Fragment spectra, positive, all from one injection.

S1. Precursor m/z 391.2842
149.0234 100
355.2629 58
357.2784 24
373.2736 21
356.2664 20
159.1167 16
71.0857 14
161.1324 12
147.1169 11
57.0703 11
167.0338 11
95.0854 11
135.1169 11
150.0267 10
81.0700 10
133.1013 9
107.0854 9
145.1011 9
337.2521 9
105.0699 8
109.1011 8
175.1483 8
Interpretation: Ion formula C24H39O4+; adduct and structure open. Likely class: Steroids and steroid derivatives. Eluted at 267 s.
Peak assignments: m/z 373.2736 C24H37O3+ loss of H2O; m/z 355.2629 C24H35O2+ loss of 2 H2O; m/z 337.2521 C24H33O+ loss of 3 H2O; m/z 175.1483 C13H19+; m/z 167.0338 C8H7O4+; m/z 161.1324 C12H17+; m/z 159.1167 C12H15+; m/z 149.0234 C8H5O3+; m/z 147.1169 C11H15+; m/z 145.1011 C11H13+; m/z 135.1169 C10H15+; m/z 133.1013 C10H13+; m/z 109.1011 C8H13+; m/z 107.0854 C8H11+; m/z 105.0699 C8H9+; m/z 95.0854 C7H11+; m/z 81.0700 C6H9+; m/z 71.0857 C5H11+; m/z 57.0703 C4H9+

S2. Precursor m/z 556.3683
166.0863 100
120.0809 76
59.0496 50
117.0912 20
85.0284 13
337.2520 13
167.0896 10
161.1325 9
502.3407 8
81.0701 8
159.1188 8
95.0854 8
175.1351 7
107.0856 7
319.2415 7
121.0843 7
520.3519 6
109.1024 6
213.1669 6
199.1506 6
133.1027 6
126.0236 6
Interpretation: [M+H]+ of C33H49NO6: Phe-CA, CC(CCC(=O)NC(Cc1ccccc1)C(=O)O)C1CCC2C3C(O)CC4CC(O)CCC4(C)C3CC(O)C12C, or an isomer much like it. Likely class: Steroids and steroid derivatives. Eluted at 257 s.
Peak assignments: m/z 337.2520 C24H33O+; m/z 319.2415 C24H31+; m/z 166.0863 C9H12NO2+; m/z 161.1325 C12H17+; m/z 120.0809 C8H10N+; m/z 117.0912 C6H13O2+; m/z 109.1024 C8H13+; m/z 107.0856 C8H11+; m/z 95.0854 C7H11+; m/z 85.0284 C4H5O2+; m/z 81.0701 C6H9+; m/z 59.0496 C3H7O+

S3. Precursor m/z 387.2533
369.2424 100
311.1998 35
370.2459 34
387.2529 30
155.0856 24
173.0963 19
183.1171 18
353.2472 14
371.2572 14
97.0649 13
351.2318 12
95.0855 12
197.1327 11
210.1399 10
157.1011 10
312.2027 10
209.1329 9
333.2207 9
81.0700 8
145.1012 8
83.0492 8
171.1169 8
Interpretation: Ion formula C24H35O4+; adduct and structure open. Likely class: Steroids and steroid derivatives. Eluted at 273 s.
Structure candidates, most likely first: 12alpha-hydroxy-3-oxochola-4,6-dien-24-oate, CC(CCC(=O)O)C1CCC2C3C=CC4=CC(=O)CCC4(C)C3CC(O)C12C as [M+H]+, p=30%; 7alpha,12alpha-dihydroxy-3-oxochol-4-en-24-oate, CC(CCC(=O)O)C1CCC2C3C(O)CC4=CC(=O)CCC4(C)C3CC(O)C12C as [M+H-H2O]+, p=5%; other, p=65%
Peak assignments: m/z 387.2529 C24H35O4+ (precursor); m/z 369.2424 C24H33O3+ loss of H2O; m/z 351.2318 C24H31O2+ loss of 2 H2O; m/z 333.2207 C24H29O+ loss of 3 H2O; m/z 311.1998 C21H27O2+ loss of C3H8O2; m/z 210.1399 C16H18+•; m/z 209.1329 C16H17+ loss of C8H18O4; m/z 197.1327 C15H17+ loss of C9H18O4; m/z 183.1171 C14H15+; m/z 173.0963 C12H13O+; m/z 171.1169 C13H15+; m/z 157.1011 C12H13+; m/z 155.0856 C12H11+; m/z 145.1012 C11H13+; m/z 97.0649 C6H9O+; m/z 95.0855 C7H11+; m/z 83.0492 C5H7O+; m/z 81.0700 C6H9+

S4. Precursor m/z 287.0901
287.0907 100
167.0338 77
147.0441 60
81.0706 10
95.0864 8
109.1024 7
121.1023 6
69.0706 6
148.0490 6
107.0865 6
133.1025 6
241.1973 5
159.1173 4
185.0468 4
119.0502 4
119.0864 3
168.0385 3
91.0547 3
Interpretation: Tentative: Sakuranetin (C16H14O5, [M+H]+), COc1cc(O)c2c(c1)OC(c1ccc(O)cc1)CC2=O, or a close isomer. Eluted at 269 s.
Peak assignments: m/z 287.0907 C16H15O5+ (precursor); m/z 167.0338 C8H7O4+ loss of C8H8O; m/z 147.0441 C9H7O2+ loss of C7H8O3; m/z 119.0502 C8H7O+ loss of C8H8O4; m/z 91.0547 C7H7+ loss of C9H8O5

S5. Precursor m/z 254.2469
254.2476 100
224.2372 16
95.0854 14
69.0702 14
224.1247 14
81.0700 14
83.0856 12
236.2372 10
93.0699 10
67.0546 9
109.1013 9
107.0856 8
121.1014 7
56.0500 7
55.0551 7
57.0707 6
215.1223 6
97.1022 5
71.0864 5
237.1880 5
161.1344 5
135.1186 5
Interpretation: Best ion formula, uncertain: C16H32NO+. Eluted at 276 s.
Peak assignments: m/z 254.2476 C16H32NO+ (precursor); m/z 236.2372 C16H30N+ loss of H2O; m/z 224.2372 C15H30N+ loss of CH2O; m/z 121.1014 C9H13+ loss of C7H19NO; m/z 109.1013 C8H13+ loss of C8H19NO; m/z 107.0856 C8H11+ loss of C8H21NO; m/z 97.1022 C7H13+ loss of C9H19NO; m/z 95.0854 C7H11+ loss of C9H21NO; m/z 93.0699 C7H9+ loss of C9H23NO; m/z 83.0856 C6H11+ loss of C10H21NO; m/z 81.0700 C6H9+ loss of C10H23NO; m/z 71.0864 C5H11+ loss of C11H21NO; m/z 69.0702 C5H9+ loss of C11H23NO; m/z 67.0546 C5H7+ loss of C11H25NO; m/z 57.0707 C4H9+ loss of C12H23NO; m/z 56.0500 C3H6N+ loss of C13H26O; m/z 55.0551 C4H7+ loss of C12H25NO

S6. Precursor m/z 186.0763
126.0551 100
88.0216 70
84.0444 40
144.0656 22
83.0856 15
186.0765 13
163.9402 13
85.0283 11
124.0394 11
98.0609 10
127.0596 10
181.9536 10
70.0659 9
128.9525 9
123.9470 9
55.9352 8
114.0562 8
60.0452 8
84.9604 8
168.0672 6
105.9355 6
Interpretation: Ion formula C8H12NO4+; adduct and structure open. Eluted at 278 s.
Peak assignments: m/z 186.0765 C8H12NO4+ (precursor); m/z 144.0656 C6H10NO3+ loss of C2H2O; m/z 126.0551 C6H8NO2+ loss of C2H4O2; m/z 124.0394 C6H6NO2+ loss of C2H6O2; m/z 114.0562 C5H8NO2+ loss of C3H4O2; m/z 98.0609 C5H8NO+ loss of C3H4O3; m/z 85.0283 C4H5O2+ loss of C4H7NO2; m/z 84.0444 C4H6NO+ loss of C4H6O3; m/z 83.0856 C6H11+ loss of C2HNO4; m/z 70.0659 C4H8N+ loss of C4H4O4; m/z 60.0452 C2H6NO+ loss of C6H6O3

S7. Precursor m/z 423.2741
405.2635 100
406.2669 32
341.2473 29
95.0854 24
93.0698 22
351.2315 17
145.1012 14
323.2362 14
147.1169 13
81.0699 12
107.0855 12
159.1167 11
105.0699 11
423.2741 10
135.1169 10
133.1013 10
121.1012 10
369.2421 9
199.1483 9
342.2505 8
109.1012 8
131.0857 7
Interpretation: Ion formula C24H39O6+; adduct and structure open. Eluted at 258 s.
Peak assignments: m/z 423.2741 C24H39O6+ (precursor); m/z 405.2635 C24H37O5+ loss of H2O; m/z 369.2421 C24H33O3+ loss of 3 H2O; m/z 351.2315 C24H31O2+ loss of H8O4; m/z 341.2473 C23H33O2+ loss of CH6O4; m/z 323.2362 C23H31O+ loss of CH8O5; m/z 199.1483 C15H19+; m/z 159.1167 C12H15+; m/z 147.1169 C11H15+; m/z 145.1012 C11H13+; m/z 135.1169 C10H15+; m/z 133.1013 C10H13+; m/z 131.0857 C10H11+; m/z 121.1012 C9H13+; m/z 109.1012 C8H13+; m/z 107.0855 C8H11+; m/z 105.0699 C8H9+; m/z 95.0854 C7H11+; m/z 93.0698 C7H9+; m/z 81.0699 C6H9+

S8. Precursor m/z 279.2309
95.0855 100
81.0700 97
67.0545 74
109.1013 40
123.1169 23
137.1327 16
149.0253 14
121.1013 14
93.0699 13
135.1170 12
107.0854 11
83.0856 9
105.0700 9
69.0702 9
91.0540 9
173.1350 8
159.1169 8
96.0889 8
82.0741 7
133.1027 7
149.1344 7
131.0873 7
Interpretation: Ion formula C18H31O2+; adduct and structure open. Eluted at 264 s.
Peak assignments: m/z 137.1327 C10H17+ loss of C8H14O2; m/z 135.1170 C10H15+ loss of C8H16O2; m/z 123.1169 C9H15+ loss of C9H16O2; m/z 121.1013 C9H13+ loss of C9H18O2; m/z 109.1013 C8H13+ loss of C10H18O2; m/z 107.0854 C8H11+ loss of C10H20O2; m/z 105.0700 C8H9+ loss of C10H22O2; m/z 95.0855 C7H11+ loss of C11H20O2; m/z 93.0699 C7H9+ loss of C11H22O2; m/z 91.0540 C7H7+ loss of C11H24O2; m/z 83.0856 C6H11+ loss of C12H20O2; m/z 81.0700 C6H9+ loss of C12H22O2; m/z 69.0702 C5H9+; m/z 67.0545 C5H7+

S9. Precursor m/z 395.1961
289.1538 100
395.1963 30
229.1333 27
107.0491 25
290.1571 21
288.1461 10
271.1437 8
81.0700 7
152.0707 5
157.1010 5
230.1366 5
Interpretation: C23H27N2O4+; most likely C23H26N2O4 as [M+H]+. No structure assigned. Eluted at 271 s.
Peak assignments: m/z 395.1963 C23H27N2O4+ (precursor); m/z 289.1538 C16H21N2O3+ loss of C7H6O; m/z 288.1461 C16H20N2O3+•; m/z 271.1437 C16H19N2O2+ loss of C7H8O2; m/z 229.1333 C14H17N2O+ loss of C9H10O3; m/z 157.1010 C12H13+; m/z 152.0707 C8H10NO2+; m/z 107.0491 C7H7O+; m/z 81.0700 C6H9+

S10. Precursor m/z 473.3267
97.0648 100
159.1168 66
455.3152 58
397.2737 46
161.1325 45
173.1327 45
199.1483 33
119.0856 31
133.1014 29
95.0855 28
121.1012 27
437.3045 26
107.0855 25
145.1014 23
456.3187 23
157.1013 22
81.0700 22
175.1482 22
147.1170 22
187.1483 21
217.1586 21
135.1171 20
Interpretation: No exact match. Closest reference: Asiatic Acid, CC1CCC2(C(=O)O)CCC3(C)C(=CCC4C5(C)CC(O)C(O)C(C)(CO)C5CCC43C)C2C1C ([M+H-H2O]+ 471.3469), shifted by +1.9793 (+O -CH2). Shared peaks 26, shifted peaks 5. Ion formula C29H45O5+. The scaffold is a hypothesis. Eluted at 255 s.
Peak assignments: m/z 455.3152 C29H43O4+ loss of H2O; m/z 437.3045 C29H41O3+ loss of 2 H2O; m/z 217.1586 C15H21O+; m/z 199.1483 C15H19+; m/z 187.1483 C14H19+; m/z 175.1482 C13H19+; m/z 173.1327 C13H17+; m/z 161.1325 C12H17+; m/z 159.1168 C12H15+; m/z 157.1013 C12H13+; m/z 147.1170 C11H15+; m/z 145.1014 C11H13+; m/z 135.1171 C10H15+; m/z 133.1014 C10H13+; m/z 121.1012 C9H13+; m/z 119.0856 C9H11+; m/z 107.0855 C8H11+; m/z 97.0648 C6H9O+; m/z 95.0855 C7H11+; m/z 81.0700 C6H9+

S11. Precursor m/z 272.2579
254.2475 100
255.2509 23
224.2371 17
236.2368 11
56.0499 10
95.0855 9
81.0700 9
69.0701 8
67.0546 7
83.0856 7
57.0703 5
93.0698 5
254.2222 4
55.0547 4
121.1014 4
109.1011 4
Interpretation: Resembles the [M+H]+ spectrum of SPB 17:1;O2 (m/z 286.2741); the precursor differs by -CH2. 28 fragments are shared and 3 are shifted. So [M+H]+ of C16H33NO2. Suggests one CH2 fewer (demethylated form or lower homolog). The formula is firmer than the structure. Eluted at 275 s.
Peak assignments: m/z 254.2475 C16H32NO+ loss of H2O; m/z 236.2368 C16H30N+ loss of 2 H2O; m/z 224.2371 C15H30N+ loss of CH4O2; m/z 121.1014 C9H13+ loss of C7H21NO2; m/z 109.1011 C8H13+ loss of C8H21NO2; m/z 95.0855 C7H11+ loss of C9H23NO2; m/z 93.0698 C7H9+ loss of C9H25NO2; m/z 83.0856 C6H11+ loss of C10H23NO2; m/z 81.0700 C6H9+ loss of C10H25NO2; m/z 69.0701 C5H9+; m/z 67.0546 C5H7+; m/z 57.0703 C4H9+; m/z 56.0499 C3H6N+; m/z 55.0547 C4H7+

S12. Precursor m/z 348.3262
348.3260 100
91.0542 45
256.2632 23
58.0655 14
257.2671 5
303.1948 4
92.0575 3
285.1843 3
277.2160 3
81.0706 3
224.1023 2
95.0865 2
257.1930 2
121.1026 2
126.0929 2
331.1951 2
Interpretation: C23H42NO+; most likely C23H42NO as [M]+. No structure assigned. Eluted at 266 s.
Structure candidates for C23H42NO [M]+, most likely first: C[N+](C)(CCCCCCCCCCCCCCO)Cc1ccccc1 (in silico), p=18%; other, p=82%
Peak assignments: m/z 348.3260 C23H42NO+ (precursor); m/z 256.2632 C16H34NO+ loss of C7H8; m/z 95.0865 C7H11+; m/z 91.0542 C7H7+; m/z 81.0706 C6H9+; m/z 58.0655 C3H8N+

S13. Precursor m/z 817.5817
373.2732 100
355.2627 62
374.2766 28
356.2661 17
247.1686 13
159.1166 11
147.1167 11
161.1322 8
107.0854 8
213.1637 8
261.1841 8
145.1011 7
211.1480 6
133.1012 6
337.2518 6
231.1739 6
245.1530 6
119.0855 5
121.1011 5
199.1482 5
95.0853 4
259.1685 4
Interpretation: Ion formula C48H81O10+; adduct and structure open. Eluted at 258 s.
Structure candidates for C24H40O5 [2M+H]+, most likely first: cholic acid, CC(CCC(=O)O)C1CCC2C3C(O)CC4CC(O)CCC4(C)C3CC(O)C12C, p=30%; other, p=70%
Peak assignments: m/z 373.2732 C24H37O3+; m/z 355.2627 C24H35O2+; m/z 337.2518 C24H33O+; m/z 261.1841 C17H25O2+; m/z 259.1685 C17H23O2+; m/z 247.1686 C16H23O2+; m/z 245.1530 C16H21O2+; m/z 231.1739 C16H23O+; m/z 213.1637 C16H21+; m/z 211.1480 C16H19+; m/z 199.1482 C15H19+; m/z 161.1322 C12H17+; m/z 159.1166 C12H15+; m/z 147.1167 C11H15+; m/z 145.1011 C11H13+; m/z 133.1012 C10H13+; m/z 121.1011 C9H13+; m/z 119.0855 C9H11+; m/z 107.0854 C8H11+; m/z 95.0853 C7H11+

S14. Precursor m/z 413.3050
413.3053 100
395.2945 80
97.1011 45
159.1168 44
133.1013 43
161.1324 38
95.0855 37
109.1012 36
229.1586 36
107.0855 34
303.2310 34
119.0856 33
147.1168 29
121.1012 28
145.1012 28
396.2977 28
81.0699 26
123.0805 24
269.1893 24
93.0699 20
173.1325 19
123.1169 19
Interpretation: Ion formula C27H41O3+; adduct and structure open. Eluted at 263 s.
Peak assignments: m/z 413.3053 C27H41O3+ (precursor); m/z 395.2945 C27H39O2+ loss of H2O; m/z 303.2310 C20H31O2+ loss of C7H10O; m/z 269.1893 C19H25O+ loss of C8H16O2; m/z 229.1586 C16H21O+ loss of C11H20O2; m/z 173.1325 C13H17+; m/z 161.1324 C12H17+; m/z 159.1168 C12H15+; m/z 147.1168 C11H15+; m/z 145.1012 C11H13+; m/z 133.1013 C10H13+; m/z 123.1169 C9H15+; m/z 123.0805 C8H11O+; m/z 121.1012 C9H13+; m/z 119.0856 C9H11+; m/z 109.1012 C8H13+; m/z 107.0855 C8H11+; m/z 97.1011 C7H13+; m/z 95.0855 C7H11+; m/z 93.0699 C7H9+; m/z 81.0699 C6H9+

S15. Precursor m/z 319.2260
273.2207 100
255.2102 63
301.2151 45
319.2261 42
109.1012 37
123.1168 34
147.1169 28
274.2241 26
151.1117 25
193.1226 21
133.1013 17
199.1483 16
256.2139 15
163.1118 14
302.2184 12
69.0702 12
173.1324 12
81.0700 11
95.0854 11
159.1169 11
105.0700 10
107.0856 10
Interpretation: Ion formula C20H31O3+; adduct and structure open. Likely class: Prenol lipids. Eluted at 268 s.
Peak assignments: m/z 319.2261 C20H31O3+ (precursor); m/z 301.2151 C20H29O2+ loss of H2O; m/z 273.2207 C19H29O+ loss of CH2O2; m/z 255.2102 C19H27+ loss of CH2O2 + H2O; m/z 199.1483 C15H19+ loss of C5H12O3; m/z 193.1226 C12H17O2+ loss of C8H14O; m/z 173.1324 C13H17+ loss of C7H14O3; m/z 163.1118 C11H15O+ loss of C9H16O2; m/z 159.1169 C12H15+ loss of C8H16O3; m/z 151.1117 C10H15O+ loss of C10H16O2; m/z 147.1169 C11H15+ loss of C9H16O3; m/z 133.1013 C10H13+ loss of C10H18O3; m/z 123.1168 C9H15+ loss of C11H16O3; m/z 109.1012 C8H13+; m/z 107.0856 C8H11+; m/z 105.0700 C8H9+; m/z 95.0854 C7H11+; m/z 81.0700 C6H9+; m/z 69.0702 C5H9+

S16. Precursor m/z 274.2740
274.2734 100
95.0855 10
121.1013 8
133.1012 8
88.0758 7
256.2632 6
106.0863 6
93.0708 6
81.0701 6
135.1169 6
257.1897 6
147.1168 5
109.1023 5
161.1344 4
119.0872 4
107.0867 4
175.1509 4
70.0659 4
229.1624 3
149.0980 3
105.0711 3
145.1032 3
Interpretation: Ion formula C16H36NO2+; adduct and structure open. Eluted at 272 s.
Peak assignments: m/z 274.2734 C16H36NO2+ (precursor); m/z 256.2632 C16H34NO+ loss of H2O; m/z 135.1169 C10H15+ loss of C6H21NO2; m/z 121.1013 C9H13+ loss of C7H23NO2; m/z 109.1023 C8H13+ loss of C8H23NO2; m/z 107.0867 C8H11+ loss of C8H25NO2; m/z 95.0855 C7H11+ loss of C9H25NO2; m/z 93.0708 C7H9+ loss of C9H27NO2; m/z 81.0701 C6H9+ loss of C10H27NO2

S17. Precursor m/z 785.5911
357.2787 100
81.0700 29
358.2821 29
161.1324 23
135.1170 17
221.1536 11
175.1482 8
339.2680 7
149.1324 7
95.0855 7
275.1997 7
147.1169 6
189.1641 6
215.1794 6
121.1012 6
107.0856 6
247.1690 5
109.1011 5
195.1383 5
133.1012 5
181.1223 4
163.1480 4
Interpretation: Ion formula C48H81O8+; adduct and structure open. Eluted at 272 s.
Structure candidates for C24H40O4 [2M+H]+, most likely first: Hyodeoxycholic acid, CC(CCC(=O)O)C1CCC2C3CC(O)C4CC(O)CCC4(C)C3CCC12C, p=30%; ChenoDeoxyCholic acid, CC(CCC(=O)O)C1CCC2C3C(O)CC4CC(O)CCC4(C)C3CCC12C, p=12%; CC(CCC(=O)O)C1CCC2C3CCC4CC(O)CCC4(C)C3C(O)CC12C, p=4%; other, p=54%
Peak assignments: m/z 357.2787 C24H37O2+; m/z 339.2680 C24H35O+; m/z 275.1997 C18H27O2+; m/z 247.1690 C16H23O2+; m/z 221.1536 C14H21O2+; m/z 215.1794 C16H23+; m/z 195.1383 C12H19O2+; m/z 189.1641 C14H21+; m/z 181.1223 C11H17O2+; m/z 175.1482 C13H19+; m/z 163.1480 C12H19+; m/z 161.1324 C12H17+; m/z 149.1324 C11H17+; m/z 147.1169 C11H15+; m/z 135.1170 C10H15+; m/z 133.1012 C10H13+; m/z 121.1012 C9H13+; m/z 109.1011 C8H13+; m/z 107.0856 C8H11+; m/z 95.0855 C7H11+; m/z 81.0700 C6H9+

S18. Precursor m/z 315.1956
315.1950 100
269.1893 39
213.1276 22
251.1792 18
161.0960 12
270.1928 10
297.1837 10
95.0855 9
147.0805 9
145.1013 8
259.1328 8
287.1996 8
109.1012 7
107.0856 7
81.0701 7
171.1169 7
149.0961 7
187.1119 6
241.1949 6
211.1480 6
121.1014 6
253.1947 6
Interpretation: Ion formula C20H27O3+; adduct and structure open. Eluted at 267 s.
Peak assignments: m/z 315.1950 C20H27O3+ (precursor); m/z 297.1837 C20H25O2+ loss of H2O; m/z 287.1996 C19H27O2+ loss of CO; m/z 269.1893 C19H25O+ loss of CH2O2; m/z 259.1328 C16H19O3+ loss of C4H8; m/z 253.1947 C19H25+ loss of CH2O3; m/z 251.1792 C19H23+ loss of CH2O2 + H2O; m/z 241.1949 C18H25+ loss of C2H2O3; m/z 213.1276 C15H17O+ loss of C5H10O2; m/z 211.1480 C16H19+ loss of C4H8O3; m/z 187.1119 C13H15O+ loss of C7H12O2; m/z 171.1169 C13H15+ loss of C7H12O3; m/z 161.0960 C11H13O+ loss of C9H14O2; m/z 149.0961 C10H13O+ loss of C10H14O2; m/z 147.0805 C10H11O+ loss of C10H16O2; m/z 145.1013 C11H13+ loss of C9H14O3; m/z 121.1014 C9H13+ loss of C11H14O3; m/z 109.1012 C8H13+; m/z 107.0856 C8H11+; m/z 95.0855 C7H11+; m/z 81.0701 C6H9+

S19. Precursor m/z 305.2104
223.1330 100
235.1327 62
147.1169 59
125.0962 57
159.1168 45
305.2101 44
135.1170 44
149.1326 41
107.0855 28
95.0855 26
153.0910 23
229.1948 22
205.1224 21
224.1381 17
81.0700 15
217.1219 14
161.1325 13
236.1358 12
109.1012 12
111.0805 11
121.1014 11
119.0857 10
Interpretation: Ion formula C19H29O3+; adduct and structure open. Eluted at 264 s.
Peak assignments: m/z 305.2101 C19H29O3+ (precursor); m/z 235.1327 C14H19O3+ loss of C5H10; m/z 229.1948 C17H25+ loss of C2H4O3; m/z 223.1330 C13H19O3+ loss of C6H10; m/z 217.1219 C14H17O2+ loss of C5H12O; m/z 205.1224 C13H17O2+ loss of C6H12O; m/z 161.1325 C12H17+ loss of C7H12O3; m/z 159.1168 C12H15+ loss of C7H14O3; m/z 153.0910 C9H13O2+ loss of C10H16O; m/z 149.1326 C11H17+ loss of C8H12O3; m/z 147.1169 C11H15+ loss of C8H14O3; m/z 135.1170 C10H15+ loss of C9H14O3; m/z 125.0962 C8H13O+ loss of C11H16O2; m/z 121.1014 C9H13+ loss of C10H16O3; m/z 119.0857 C9H11+ loss of C10H18O3; m/z 111.0805 C7H11O+ loss of C12H18O2; m/z 109.1012 C8H13+ loss of C11H16O3; m/z 107.0855 C8H11+ loss of C11H18O3; m/z 95.0855 C7H11+; m/z 81.0700 C6H9+

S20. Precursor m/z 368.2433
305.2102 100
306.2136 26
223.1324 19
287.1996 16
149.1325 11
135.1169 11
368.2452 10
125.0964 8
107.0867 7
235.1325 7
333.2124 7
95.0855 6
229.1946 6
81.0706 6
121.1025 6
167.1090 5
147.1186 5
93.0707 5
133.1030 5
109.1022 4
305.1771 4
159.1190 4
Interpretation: C20H34NO5+; most likely C20H30O5 as [M+NH4]+. No structure assigned. Eluted at 264 s.
Peak assignments: m/z 368.2452 C20H34NO5+ (precursor); m/z 305.2102 C19H29O3+ loss of CH5NO2; m/z 305.1771 C18H25O4+ loss of C2H9NO; m/z 287.1996 C19H27O2+ loss of CH7NO3; m/z 235.1325 C14H19O3+ loss of C6H15NO2; m/z 229.1946 C17H25+ loss of C3H9NO5; m/z 223.1324 C13H19O3+ loss of C7H15NO2; m/z 149.1325 C11H17+; m/z 135.1169 C10H15+; m/z 125.0964 C8H13O+; m/z 109.1022 C8H13+; m/z 107.0867 C8H11+; m/z 95.0855 C7H11+; m/z 93.0707 C7H9+; m/z 81.0706 C6H9+

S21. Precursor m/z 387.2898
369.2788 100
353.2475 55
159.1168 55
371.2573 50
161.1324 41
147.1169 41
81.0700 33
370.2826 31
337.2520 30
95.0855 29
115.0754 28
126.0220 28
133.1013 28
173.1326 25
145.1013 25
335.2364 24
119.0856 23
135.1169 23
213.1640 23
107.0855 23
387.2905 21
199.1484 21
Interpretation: Ion formula C25H39O3+; adduct and structure open. Likely class: Steroids and steroid derivatives. Eluted at 279 s.
Peak assignments: m/z 387.2905 C25H39O3+ (precursor); m/z 371.2573 C24H35O3+ loss of CH4; m/z 369.2788 C25H37O2+ loss of H2O; m/z 353.2475 C24H33O2+ loss of CH6O; m/z 337.2520 C24H33O+ loss of CH6O2; m/z 335.2364 C24H31O+ loss of CH8O2; m/z 213.1640 C16H21+ loss of C9H18O3; m/z 199.1484 C15H19+ loss of C10H20O3; m/z 173.1326 C13H17+; m/z 161.1324 C12H17+; m/z 159.1168 C12H15+; m/z 147.1169 C11H15+; m/z 145.1013 C11H13+; m/z 135.1169 C10H15+; m/z 133.1013 C10H13+; m/z 119.0856 C9H11+; m/z 115.0754 C6H11O2+; m/z 107.0855 C8H11+; m/z 95.0855 C7H11+; m/z 81.0700 C6H9+

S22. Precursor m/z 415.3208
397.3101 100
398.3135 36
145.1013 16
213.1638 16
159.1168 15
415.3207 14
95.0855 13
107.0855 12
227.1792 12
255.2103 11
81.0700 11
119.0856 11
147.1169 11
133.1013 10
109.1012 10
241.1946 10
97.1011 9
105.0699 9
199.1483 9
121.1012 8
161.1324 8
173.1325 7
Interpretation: Ion formula C27H43O3+; adduct and structure open. Eluted at 274 s.
Peak assignments: m/z 415.3207 C27H43O3+ (precursor); m/z 397.3101 C27H41O2+ loss of H2O; m/z 255.2103 C19H27+ loss of C8H16O3; m/z 241.1946 C18H25+ loss of C9H18O3; m/z 227.1792 C17H23+ loss of C10H20O3; m/z 213.1638 C16H21+; m/z 199.1483 C15H19+; m/z 173.1325 C13H17+; m/z 161.1324 C12H17+; m/z 159.1168 C12H15+; m/z 147.1169 C11H15+; m/z 145.1013 C11H13+; m/z 133.1013 C10H13+; m/z 121.1012 C9H13+; m/z 119.0856 C9H11+; m/z 109.1012 C8H13+; m/z 107.0855 C8H11+; m/z 105.0699 C8H9+; m/z 97.1011 C7H13+; m/z 95.0855 C7H11+; m/z 81.0700 C6H9+

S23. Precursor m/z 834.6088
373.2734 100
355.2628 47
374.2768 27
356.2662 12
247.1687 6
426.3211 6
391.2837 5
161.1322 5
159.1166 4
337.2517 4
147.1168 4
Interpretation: Ion formula C48H84NO10+; adduct and structure open. Eluted at 260 s.
Peak assignments: m/z 426.3211 C24H44NO5+; m/z 391.2837 C24H39O4+; m/z 373.2734 C24H37O3+; m/z 355.2628 C24H35O2+; m/z 337.2517 C24H33O+; m/z 247.1687 C16H23O2+; m/z 161.1322 C12H17+; m/z 159.1166 C12H15+; m/z 147.1168 C11H15+

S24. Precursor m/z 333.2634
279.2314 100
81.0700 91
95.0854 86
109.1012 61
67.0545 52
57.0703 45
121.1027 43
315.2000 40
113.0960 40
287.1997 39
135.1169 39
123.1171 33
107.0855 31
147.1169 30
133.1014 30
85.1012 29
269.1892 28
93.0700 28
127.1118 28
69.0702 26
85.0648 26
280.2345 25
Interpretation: C18H37O5+; most likely C18H36O5 as [M+H]+. No structure assigned. Eluted at 268 s.
Structure candidates for C18H36O5 [M+H]+, most likely first: CCCCCC(O)C(O)CC(O)CCCCCCCCC(=O)O (in silico), p=5%; 9,10,13-trihydroxystearic acid, CCCCCC(O)CCC(O)C(O)CCCCCCCC(=O)O, p=4%; 9,12,13-trihydroxyoctadecanoic acid, CCCCCC(O)C(O)CCC(O)CCCCCCCC(=O)O (in silico), p=3%; other, p=88%
Peak assignments: m/z 279.2314 C18H31O2+ loss of 3 H2O; m/z 147.1169 C11H15+ loss of C7H22O5; m/z 135.1169 C10H15+ loss of C8H22O5; m/z 133.1014 C10H13+; m/z 127.1118 C8H15O+; m/z 123.1171 C9H15+; m/z 113.0960 C7H13O+; m/z 109.1012 C8H13+; m/z 107.0855 C8H11+; m/z 95.0854 C7H11+; m/z 93.0700 C7H9+; m/z 85.1012 C6H13+; m/z 85.0648 C5H9O+; m/z 81.0700 C6H9+; m/z 69.0702 C5H9+; m/z 67.0545 C5H7+; m/z 57.0703 C4H9+

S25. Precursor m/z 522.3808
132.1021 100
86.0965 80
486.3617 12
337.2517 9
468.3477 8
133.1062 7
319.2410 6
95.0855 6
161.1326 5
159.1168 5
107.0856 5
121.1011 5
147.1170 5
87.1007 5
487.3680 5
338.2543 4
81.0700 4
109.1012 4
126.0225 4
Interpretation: C30H52NO6+; most likely C30H51NO6 as [M+H]+. No structure assigned. Eluted at 263 s.
Structure candidates for C30H51NO6 [M+H]+, most likely first: CC(C)CC(NC(=O)CCC(C)C1CCC2C3C(O)C(O)C4CC(O)CCC4(C)C3CCC12C)C(=O)O (in silico), p=20%; Ile/Leu-gMCA, CCC(C)C(NC(=O)CCC(C)C1CCC2C3C(O)C(O)C4CC(O)CCC4(C)C3CCC12C)C(=O)O (in silico), p=3%; other, p=77%
Peak assignments: m/z 486.3617 C30H48NO4+ loss of 2 H2O; m/z 468.3477 C30H46NO3+ loss of 3 H2O; m/z 161.1326 C12H17+; m/z 159.1168 C12H15+; m/z 147.1170 C11H15+; m/z 132.1021 C6H14NO2+; m/z 121.1011 C9H13+; m/z 109.1012 C8H13+; m/z 107.0856 C8H11+; m/z 95.0855 C7H11+; m/z 86.0965 C5H12N+; m/z 81.0700 C6H9+

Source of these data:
Sample origin: Mus musculus
Instrument: Q-Exactive
Preparation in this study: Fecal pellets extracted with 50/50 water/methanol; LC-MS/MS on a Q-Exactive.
Medium: high-fat diet
Time: collection 14
Material: feces
Treatment: room air control
Cage: 3
Setting: On counter
Genotype: LDLR knockout
Latitude and longitude as deposited: 32.84 N, 117.26 W
Dose: 8 weeks
Extract: 50/50 water/methanol
Data set: Mouse Fecal Metabolites
Repository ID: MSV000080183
